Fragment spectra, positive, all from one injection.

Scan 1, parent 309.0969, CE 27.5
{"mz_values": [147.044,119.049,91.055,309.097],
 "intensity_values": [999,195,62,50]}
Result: The ion is C15H17O7+.
Fragment ions: 309.097 precursor | 147.044 C9H7O2+ | 119.049 C8H7O+ | 91.055 C7H7+

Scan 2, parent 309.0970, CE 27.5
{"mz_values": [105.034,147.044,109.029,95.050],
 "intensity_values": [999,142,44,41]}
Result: The ion is C15H17O7+.
Fragment ions: 147.044 C9H7O2+ | 109.029 C6H5O2+ | 105.034 C7H5O+ | 95.050 C6H7O+

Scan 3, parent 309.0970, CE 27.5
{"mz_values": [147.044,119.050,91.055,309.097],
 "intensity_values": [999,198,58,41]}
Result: The ion is C15H17O7+.
Fragment ions: 309.097 precursor | 147.044 C9H7O2+ | 119.050 C8H7O+ | 91.055 C7H7+

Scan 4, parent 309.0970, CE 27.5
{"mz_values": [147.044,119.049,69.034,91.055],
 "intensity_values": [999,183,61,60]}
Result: The ion is C15H17O7+.
Fragment ions: 147.044 C9H7O2+ | 119.049 C8H7O+ | 91.055 C7H7+ | 69.034 C4H5O+

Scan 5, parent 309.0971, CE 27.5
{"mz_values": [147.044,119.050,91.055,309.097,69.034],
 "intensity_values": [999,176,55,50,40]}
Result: The ion is C15H17O7+.
Fragment ions: 309.097 precursor | 147.044 C9H7O2+ | 119.050 C8H7O+ | 91.055 C7H7+ | 69.034 C4H5O+

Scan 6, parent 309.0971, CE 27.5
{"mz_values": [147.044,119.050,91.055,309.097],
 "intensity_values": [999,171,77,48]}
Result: The ion is C15H17O7+. Class: Cinnamic acids and derivatives.
Fragment ions: 309.097 precursor | 147.044 C9H7O2+ | 119.050 C8H7O+ | 91.055 C7H7+

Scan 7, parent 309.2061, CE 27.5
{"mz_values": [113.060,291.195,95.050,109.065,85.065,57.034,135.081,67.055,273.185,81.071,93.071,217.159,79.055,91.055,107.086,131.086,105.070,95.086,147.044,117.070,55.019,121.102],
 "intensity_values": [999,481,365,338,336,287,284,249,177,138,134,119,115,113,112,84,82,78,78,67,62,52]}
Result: The ion is C18H29O4+.
Chance of each structure for C18H28O4 [M+H]+: 9-L1-PhytoP (LMFA02030005), CCC1=C(C=CC(O)CCCCCCCC(=O)O)CCC1=O: 0.11 | not listed: 0.89
Fragment ions: 291.195 C18H27O3+ | 273.185 C18H25O2+ | 217.159 C15H21O+ | 147.044 C9H7O2+ | 135.081 C9H11O+ | 131.086 C10H11+ | 121.102 C9H13+ | 117.070 C9H9+ | 113.060 C6H9O2+ | 109.065 C7H9O+ | 107.086 C8H11+ | 105.070 C8H9+ | 95.086 C7H11+ | 95.050 C6H7O+ | 93.071 C7H9+ | 91.055 C7H7+ | 85.065 C5H9O+ | 81.071 C6H9+ | 79.055 C6H7+ | 67.055 C5H7+ | 57.034 C3H5O+ | 55.019 C3H3O+

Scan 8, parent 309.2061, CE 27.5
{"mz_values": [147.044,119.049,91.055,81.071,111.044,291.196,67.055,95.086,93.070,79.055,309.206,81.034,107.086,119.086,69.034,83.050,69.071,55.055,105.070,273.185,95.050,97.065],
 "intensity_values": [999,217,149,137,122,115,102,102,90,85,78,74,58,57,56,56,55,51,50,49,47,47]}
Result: The ion is C18H29O4+.
Fragment ions: 309.206 precursor | 291.196 C18H27O3+ | 273.185 C18H25O2+ | 147.044 C9H7O2+ | 119.086 C9H11+ | 119.049 C8H7O+ | 111.044 C6H7O2+ | 107.086 C8H11+ | 105.070 C8H9+ | 97.065 C6H9O+ | 95.086 C7H11+ | 95.050 C6H7O+ | 93.070 C7H9+ | 91.055 C7H7+ | 83.050 C5H7O+ | 81.071 C6H9+ | 81.034 C5H5O+ | 79.055 C6H7+ | 69.071 C5H9+ | 69.034 C4H5O+ | 67.055 C5H7+ | 55.055 C4H7+

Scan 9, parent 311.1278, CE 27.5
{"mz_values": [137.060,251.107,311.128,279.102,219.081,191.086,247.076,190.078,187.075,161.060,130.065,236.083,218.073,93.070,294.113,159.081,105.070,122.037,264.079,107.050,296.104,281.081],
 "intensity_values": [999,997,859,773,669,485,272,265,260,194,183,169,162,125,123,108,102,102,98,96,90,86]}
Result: The ion is C19H19O4+.
Fragment ions: 311.128 precursor | 281.081 C17H13O4+ | 279.102 C18H15O3+ | 251.107 C17H15O2+ | 247.076 C17H11O2+ | 236.083 C16H12O2+• | 219.081 C16H11O+ | 218.073 C16H10O+• | 191.086 C15H11+ | 190.078 C15H10+• | 187.075 C12H11O2+ | 161.060 C10H9O2+ | 159.081 C11H11O+ | 137.060 C8H9O2+ | 122.037 C7H6O2+• | 107.050 C7H7O+ | 105.070 C8H9+ | 93.070 C7H9+

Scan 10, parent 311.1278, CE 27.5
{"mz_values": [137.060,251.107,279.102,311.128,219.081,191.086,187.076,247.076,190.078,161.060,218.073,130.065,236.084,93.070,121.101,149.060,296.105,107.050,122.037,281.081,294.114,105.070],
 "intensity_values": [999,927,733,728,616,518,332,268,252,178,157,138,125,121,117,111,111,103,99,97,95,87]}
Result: The ion is C19H19O4+.
Fragment ions: 311.128 precursor | 296.105 C18H16O4+• | 281.081 C17H13O4+ | 279.102 C18H15O3+ | 251.107 C17H15O2+ | 247.076 C17H11O2+ | 236.084 C16H12O2+• | 219.081 C16H11O+ | 218.073 C16H10O+• | 191.086 C15H11+ | 190.078 C15H10+• | 187.076 C12H11O2+ | 161.060 C10H9O2+ | 149.060 C9H9O2+ | 137.060 C8H9O2+ | 121.101 C9H13+ | 107.050 C7H7O+ | 105.070 C8H9+ | 93.070 C7H9+

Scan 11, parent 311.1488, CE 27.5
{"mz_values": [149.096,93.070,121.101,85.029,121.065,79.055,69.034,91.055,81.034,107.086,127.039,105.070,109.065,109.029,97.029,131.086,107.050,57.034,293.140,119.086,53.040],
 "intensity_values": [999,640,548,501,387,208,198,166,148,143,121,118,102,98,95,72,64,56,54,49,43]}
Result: The ion is C16H23O6+.
Fragment ions: 293.140 C16H21O5+ | 149.096 C10H13O+ | 131.086 C10H11+ | 127.039 C6H7O3+ | 121.101 C9H13+ | 121.065 C8H9O+ | 119.086 C9H11+ | 109.065 C7H9O+ | 109.029 C6H5O2+ | 107.086 C8H11+ | 107.050 C7H7O+ | 105.070 C8H9+ | 97.029 C5H5O2+ | 93.070 C7H9+ | 91.055 C7H7+ | 85.029 C4H5O2+ | 81.034 C5H5O+ | 79.055 C6H7+ | 69.034 C4H5O+ | 57.034 C3H5O+ | 53.040 C4H5+

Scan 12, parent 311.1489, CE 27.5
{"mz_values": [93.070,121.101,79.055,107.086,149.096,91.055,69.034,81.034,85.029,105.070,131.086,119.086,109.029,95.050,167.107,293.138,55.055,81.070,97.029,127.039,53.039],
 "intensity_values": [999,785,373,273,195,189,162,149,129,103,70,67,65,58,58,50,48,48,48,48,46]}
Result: The ion is C16H23O6+.
Fragment ions: 293.138 C16H21O5+ | 167.107 C10H15O2+ | 149.096 C10H13O+ | 131.086 C10H11+ | 127.039 C6H7O3+ | 121.101 C9H13+ | 119.086 C9H11+ | 109.029 C6H5O2+ | 107.086 C8H11+ | 105.070 C8H9+ | 97.029 C5H5O2+ | 95.050 C6H7O+ | 93.070 C7H9+ | 91.055 C7H7+ | 85.029 C4H5O2+ | 81.070 C6H9+ | 81.034 C5H5O+ | 79.055 C6H7+ | 69.034 C4H5O+ | 55.055 C4H7+ | 53.039 C4H5+

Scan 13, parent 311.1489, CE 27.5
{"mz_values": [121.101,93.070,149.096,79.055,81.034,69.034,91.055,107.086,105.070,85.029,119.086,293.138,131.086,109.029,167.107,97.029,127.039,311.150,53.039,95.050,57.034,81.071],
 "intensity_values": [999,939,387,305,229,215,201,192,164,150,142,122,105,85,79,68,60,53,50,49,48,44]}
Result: The ion is C16H23O6+.
Fragment ions: 311.150 precursor | 293.138 C16H21O5+ | 167.107 C10H15O2+ | 149.096 C10H13O+ | 131.086 C10H11+ | 127.039 C6H7O3+ | 121.101 C9H13+ | 119.086 C9H11+ | 109.029 C6H5O2+ | 107.086 C8H11+ | 105.070 C8H9+ | 97.029 C5H5O2+ | 95.050 C6H7O+ | 93.070 C7H9+ | 91.055 C7H7+ | 85.029 C4H5O2+ | 81.071 C6H9+ | 81.034 C5H5O+ | 79.055 C6H7+ | 69.034 C4H5O+ | 57.034 C3H5O+ | 53.039 C4H5+

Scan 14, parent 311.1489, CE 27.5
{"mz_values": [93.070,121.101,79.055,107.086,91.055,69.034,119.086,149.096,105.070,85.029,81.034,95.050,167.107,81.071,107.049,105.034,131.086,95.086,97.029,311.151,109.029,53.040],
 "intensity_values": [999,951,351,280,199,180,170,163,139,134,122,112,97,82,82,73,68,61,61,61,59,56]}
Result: The ion is C16H23O6+.
Fragment ions: 311.151 precursor | 167.107 C10H15O2+ | 149.096 C10H13O+ | 131.086 C10H11+ | 121.101 C9H13+ | 119.086 C9H11+ | 109.029 C6H5O2+ | 107.086 C8H11+ | 107.049 C7H7O+ | 105.070 C8H9+ | 105.034 C7H5O+ | 97.029 C5H5O2+ | 95.086 C7H11+ | 95.050 C6H7O+ | 93.070 C7H9+ | 91.055 C7H7+ | 85.029 C4H5O2+ | 81.071 C6H9+ | 81.034 C5H5O+ | 79.055 C6H7+ | 69.034 C4H5O+ | 53.040 C4H5+

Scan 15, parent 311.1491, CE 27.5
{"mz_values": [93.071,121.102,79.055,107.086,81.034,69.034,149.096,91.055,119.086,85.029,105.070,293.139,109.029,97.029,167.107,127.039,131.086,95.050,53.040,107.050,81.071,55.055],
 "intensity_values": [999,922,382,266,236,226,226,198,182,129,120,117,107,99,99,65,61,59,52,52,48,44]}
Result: The ion is C16H23O6+.
Fragment ions: 293.139 C16H21O5+ | 167.107 C10H15O2+ | 149.096 C10H13O+ | 131.086 C10H11+ | 127.039 C6H7O3+ | 121.102 C9H13+ | 119.086 C9H11+ | 109.029 C6H5O2+ | 107.086 C8H11+ | 107.050 C7H7O+ | 105.070 C8H9+ | 97.029 C5H5O2+ | 95.050 C6H7O+ | 93.071 C7H9+ | 91.055 C7H7+ | 85.029 C4H5O2+ | 81.071 C6H9+ | 81.034 C5H5O+ | 79.055 C6H7+ | 69.034 C4H5O+ | 55.055 C4H7+ | 53.040 C4H5+

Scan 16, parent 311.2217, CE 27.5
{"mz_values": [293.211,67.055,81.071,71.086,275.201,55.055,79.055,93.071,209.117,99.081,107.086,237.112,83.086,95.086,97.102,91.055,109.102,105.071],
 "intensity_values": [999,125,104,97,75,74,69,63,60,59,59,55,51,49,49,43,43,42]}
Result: The ion is C18H31O4+.
Fragment ions: 293.211 C18H29O3+ | 275.201 C18H27O2+ | 209.117 C12H17O3+ | 109.102 C8H13+ | 107.086 C8H11+ | 105.071 C8H9+ | 99.081 C6H11O+ | 97.102 C7H13+ | 95.086 C7H11+ | 93.071 C7H9+ | 91.055 C7H7+ | 83.086 C6H11+ | 81.071 C6H9+ | 79.055 C6H7+ | 71.086 C5H11+ | 67.055 C5H7+ | 55.055 C4H7+

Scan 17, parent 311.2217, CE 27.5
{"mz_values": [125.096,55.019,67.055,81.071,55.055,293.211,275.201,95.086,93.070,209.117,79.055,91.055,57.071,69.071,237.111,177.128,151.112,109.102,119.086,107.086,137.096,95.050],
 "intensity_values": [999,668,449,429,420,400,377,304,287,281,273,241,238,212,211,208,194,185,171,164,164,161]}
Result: The ion is C18H31O4+.
Fragment ions: 293.211 C18H29O3+ | 275.201 C18H27O2+ | 209.117 C12H17O3+ | 177.128 C12H17O+ | 151.112 C10H15O+ | 137.096 C9H13O+ | 125.096 C8H13O+ | 119.086 C9H11+ | 109.102 C8H13+ | 107.086 C8H11+ | 95.086 C7H11+ | 95.050 C6H7O+ | 93.070 C7H9+ | 91.055 C7H7+ | 81.071 C6H9+ | 79.055 C6H7+ | 69.071 C5H9+ | 67.055 C5H7+ | 57.071 C4H9+ | 55.055 C4H7+ | 55.019 C3H3O+

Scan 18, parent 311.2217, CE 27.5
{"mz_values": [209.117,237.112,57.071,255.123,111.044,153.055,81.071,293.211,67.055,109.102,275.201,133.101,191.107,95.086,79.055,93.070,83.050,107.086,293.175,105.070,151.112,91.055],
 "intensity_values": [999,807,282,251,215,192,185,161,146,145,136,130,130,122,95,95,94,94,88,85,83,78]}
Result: The ion is C18H31O4+.
Fragment ions: 293.211 C18H29O3+ | 275.201 C18H27O2+ | 209.117 C12H17O3+ | 153.055 C8H9O3+ | 151.112 C10H15O+ | 133.101 C10H13+ | 111.044 C6H7O2+ | 109.102 C8H13+ | 107.086 C8H11+ | 105.070 C8H9+ | 95.086 C7H11+ | 93.070 C7H9+ | 91.055 C7H7+ | 83.050 C5H7O+ | 81.071 C6H9+ | 79.055 C6H7+ | 67.055 C5H7+ | 57.071 C4H9+

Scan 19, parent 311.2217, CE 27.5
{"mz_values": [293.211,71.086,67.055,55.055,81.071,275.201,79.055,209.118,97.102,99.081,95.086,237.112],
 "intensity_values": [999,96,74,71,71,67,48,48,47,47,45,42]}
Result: The ion is C18H31O4+.
Fragment ions: 293.211 C18H29O3+ | 275.201 C18H27O2+ | 209.118 C12H17O3+ | 99.081 C6H11O+ | 97.102 C7H13+ | 95.086 C7H11+ | 81.071 C6H9+ | 79.055 C6H7+ | 71.086 C5H11+ | 67.055 C5H7+ | 55.055 C4H7+

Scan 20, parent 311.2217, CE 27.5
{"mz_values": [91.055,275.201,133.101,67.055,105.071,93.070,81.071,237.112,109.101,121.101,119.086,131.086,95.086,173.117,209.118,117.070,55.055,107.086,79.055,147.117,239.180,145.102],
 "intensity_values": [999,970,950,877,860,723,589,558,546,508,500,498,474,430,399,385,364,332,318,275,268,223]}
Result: The ion is C18H31O4+. Class: Fatty Acyls.
Fragment ions: 275.201 C18H27O2+ | 239.180 C18H23+ | 209.118 C12H17O3+ | 173.117 C9H17O3+ | 147.117 C11H15+ | 145.102 C11H13+ | 133.101 C10H13+ | 131.086 C10H11+ | 121.101 C9H13+ | 119.086 C9H11+ | 117.070 C9H9+ | 109.101 C8H13+ | 107.086 C8H11+ | 105.071 C8H9+ | 95.086 C7H11+ | 93.070 C7H9+ | 91.055 C7H7+ | 81.071 C6H9+ | 79.055 C6H7+ | 67.055 C5H7+ | 55.055 C4H7+

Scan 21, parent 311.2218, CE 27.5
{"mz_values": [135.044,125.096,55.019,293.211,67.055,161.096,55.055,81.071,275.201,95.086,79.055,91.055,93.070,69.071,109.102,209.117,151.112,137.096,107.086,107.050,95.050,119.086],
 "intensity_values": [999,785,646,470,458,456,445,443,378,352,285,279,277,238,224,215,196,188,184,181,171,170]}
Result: The ion is C18H31O4+.
Fragment ions: 293.211 C18H29O3+ | 275.201 C18H27O2+ | 209.117 C12H17O3+ | 161.096 C11H13O+ | 151.112 C10H15O+ | 137.096 C9H13O+ | 135.044 C8H7O2+ | 125.096 C8H13O+ | 119.086 C9H11+ | 109.102 C8H13+ | 107.086 C8H11+ | 107.050 C7H7O+ | 95.086 C7H11+ | 95.050 C6H7O+ | 93.070 C7H9+ | 91.055 C7H7+ | 81.071 C6H9+ | 79.055 C6H7+ | 69.071 C5H9+ | 67.055 C5H7+ | 55.055 C4H7+ | 55.019 C3H3O+

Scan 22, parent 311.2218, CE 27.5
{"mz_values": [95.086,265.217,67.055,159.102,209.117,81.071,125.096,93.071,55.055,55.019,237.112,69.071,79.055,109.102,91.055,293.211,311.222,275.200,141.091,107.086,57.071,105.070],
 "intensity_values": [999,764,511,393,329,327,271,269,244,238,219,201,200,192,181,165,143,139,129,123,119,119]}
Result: The ion is C18H31O4+.
Fragment ions: 311.222 precursor | 293.211 C18H29O3+ | 275.200 C18H27O2+ | 265.217 C17H29O2+ | 209.117 C12H17O3+ | 159.102 C8H15O3+ | 141.091 C8H13O2+ | 125.096 C8H13O+ | 109.102 C8H13+ | 107.086 C8H11+ | 105.070 C8H9+ | 95.086 C7H11+ | 93.071 C7H9+ | 91.055 C7H7+ | 81.071 C6H9+ | 79.055 C6H7+ | 69.071 C5H9+ | 67.055 C5H7+ | 57.071 C4H9+ | 55.055 C4H7+ | 55.019 C3H3O+

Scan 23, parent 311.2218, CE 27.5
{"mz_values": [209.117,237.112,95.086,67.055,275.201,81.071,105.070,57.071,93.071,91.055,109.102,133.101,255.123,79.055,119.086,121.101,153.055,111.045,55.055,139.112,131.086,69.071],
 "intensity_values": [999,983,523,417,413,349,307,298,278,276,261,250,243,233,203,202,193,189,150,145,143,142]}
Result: The ion is C18H31O4+.
Fragment ions: 275.201 C18H27O2+ | 209.117 C12H17O3+ | 153.055 C8H9O3+ | 139.112 C9H15O+ | 133.101 C10H13+ | 131.086 C10H11+ | 121.101 C9H13+ | 119.086 C9H11+ | 111.045 C6H7O2+ | 109.102 C8H13+ | 105.070 C8H9+ | 95.086 C7H11+ | 93.071 C7H9+ | 91.055 C7H7+ | 81.071 C6H9+ | 79.055 C6H7+ | 69.071 C5H9+ | 67.055 C5H7+ | 57.071 C4H9+ | 55.055 C4H7+

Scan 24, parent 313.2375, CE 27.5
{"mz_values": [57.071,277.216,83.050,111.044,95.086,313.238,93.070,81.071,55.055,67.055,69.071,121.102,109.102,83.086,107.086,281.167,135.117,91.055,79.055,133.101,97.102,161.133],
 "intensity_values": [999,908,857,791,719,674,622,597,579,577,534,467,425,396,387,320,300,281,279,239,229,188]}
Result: The ion is C18H33O4+.
Chance of each structure for C18H32O4 [M+H]+: CCCCCC(=O)CCCC(=O)CCCCCCCC(=O)O (in silico): 0.08 | not listed: 0.92
Fragment ions: 313.238 precursor | 277.216 C18H29O2+ | 161.133 C12H17+ | 135.117 C10H15+ | 133.101 C10H13+ | 121.102 C9H13+ | 111.044 C6H7O2+ | 109.102 C8H13+ | 107.086 C8H11+ | 97.102 C7H13+ | 95.086 C7H11+ | 93.070 C7H9+ | 91.055 C7H7+ | 83.086 C6H11+ | 83.050 C5H7O+ | 81.071 C6H9+ | 79.055 C6H7+ | 69.071 C5H9+ | 67.055 C5H7+ | 57.071 C4H9+ | 55.055 C4H7+

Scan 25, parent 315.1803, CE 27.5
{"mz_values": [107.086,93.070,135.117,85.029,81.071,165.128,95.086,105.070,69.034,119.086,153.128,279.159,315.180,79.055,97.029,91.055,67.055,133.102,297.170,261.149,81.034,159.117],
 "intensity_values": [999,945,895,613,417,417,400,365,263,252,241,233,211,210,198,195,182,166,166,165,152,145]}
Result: The ion is C16H27O6+.
Fragment ions: 315.180 precursor | 297.170 C16H25O5+ | 279.159 C16H23O4+ | 261.149 C16H21O3+ | 165.128 C11H17O+ | 159.117 C12H15+ | 153.128 C10H17O+ | 135.117 C10H15+ | 133.102 C10H13+ | 119.086 C9H11+ | 107.086 C8H11+ | 105.070 C8H9+ | 97.029 C5H5O2+ | 95.086 C7H11+ | 93.070 C7H9+ | 91.055 C7H7+ | 85.029 C4H5O2+ | 81.071 C6H9+ | 81.034 C5H5O+ | 79.055 C6H7+ | 69.034 C4H5O+ | 67.055 C5H7+

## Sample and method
Study organism: Salix chienii
Acquired on: Q Exactive
Title: Reference metabolome of Salix chienii, several tissues, redundant spectra removed
